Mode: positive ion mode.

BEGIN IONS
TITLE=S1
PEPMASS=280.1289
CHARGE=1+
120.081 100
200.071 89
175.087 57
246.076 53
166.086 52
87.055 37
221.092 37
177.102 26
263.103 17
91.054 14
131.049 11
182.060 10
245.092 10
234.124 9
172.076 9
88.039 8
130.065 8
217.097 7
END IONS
Level 2: asparaginyl-phenylalanine | C13H17N3O4 | [M+H]+ | N(C(=O)C(N)CC(N)=O)C(Cc1ccccc1)C(=O)O. Belongs to Carboxylic acids and derivatives. RT = 57 s.
Assigned peaks: 263.103: C13H15N2O4+ (loss of NH3); 245.092: C13H13N2O3+ (loss of H2O + NH3); 234.124: C12H16N3O2+ (loss of CH2O2); 221.092: C11H13N2O3+ (piece *C(N)C(=O)NC(Cc1ccccc1)C(=O)O); 217.097: C12H13N2O2+ (loss of CH5NO2); 200.071: C12H10NO2+ (loss of CH8N2O2); 182.060: C12H8NO+ (loss of CH10N2O3); 177.102: C10H13N2O+; 175.087: C10H11N2O+; 172.076: C11H10NO+; 166.086: C9H12NO2+ (piece *NC(Cc1ccccc1)C(=O)O); 131.049: C9H7O+; 130.065: C9H8N+; 120.081: C8H10N+ phenylalanine immonium; 91.054: C7H7+ benzyl/tropylium; 87.055: C3H7N2O+

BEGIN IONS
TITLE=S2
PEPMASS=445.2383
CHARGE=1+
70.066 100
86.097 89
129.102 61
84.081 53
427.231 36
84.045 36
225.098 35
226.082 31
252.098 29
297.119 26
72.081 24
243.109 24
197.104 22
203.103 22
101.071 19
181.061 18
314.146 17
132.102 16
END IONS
Likely formula C18H32N6O7 ([M+H]+, ion C18H33N6O7+). Likely class: Polypeptides. (p = 0.97). RT = 57 s.
Assigned peaks: 427.231: C18H31N6O6+ (loss of H2O); 314.146: C12H20N5O5+; 297.119: C12H17N4O5+; 252.098: C11H14N3O4+; 243.109: C9H15N4O4+; 226.082: C9H12N3O4+; 225.098: C9H13N4O3+; 203.103: C8H15N2O4+; 197.104: C8H13N4O2+; 181.061: C8H9N2O3+; 132.102: C6H14NO2+; 129.102: C6H13N2O+; 101.071: C4H9N2O+; 86.097: C5H12N+; 84.081: C5H10N+; 84.045: C4H6NO+; 72.081: C4H10N+; 70.066: C4H8N+

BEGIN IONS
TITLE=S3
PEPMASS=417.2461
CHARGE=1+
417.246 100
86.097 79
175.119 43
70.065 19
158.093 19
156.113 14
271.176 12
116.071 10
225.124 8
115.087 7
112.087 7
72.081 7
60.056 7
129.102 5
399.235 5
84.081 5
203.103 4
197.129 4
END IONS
Likely formula C17H32N6O6 ([M+H]+, ion C17H33N6O6+). Likely class: Polypeptides. (p = 0.98). RT = 59 s.
Assigned peaks: 417.246: precursor; 399.235: C17H31N6O5+ (loss of H2O); 271.176: C12H23N4O3+; 225.124: C11H17N2O3+; 203.103: C8H15N2O4+; 197.129: C10H17N2O2+; 175.119: C6H15N4O2+; 158.093: C6H12N3O2+; 156.113: C7H14N3O+; 129.102: C6H13N2O+; 116.071: C5H10NO2+; 115.087: C5H11N2O+; 112.087: C5H10N3+; 86.097: C5H12N+; 84.081: C5H10N+; 72.081: C4H10N+; 70.065: C4H8N+

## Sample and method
Source: Homo sapiens
Instrument: Q Exactive
Extract: ethanol-water (9:1)
Material: vagina
Clinical group: healthy
Method: C18 positive ESI, Q Exactive
Data set: Amerindians UrbanizationGradient
Accession: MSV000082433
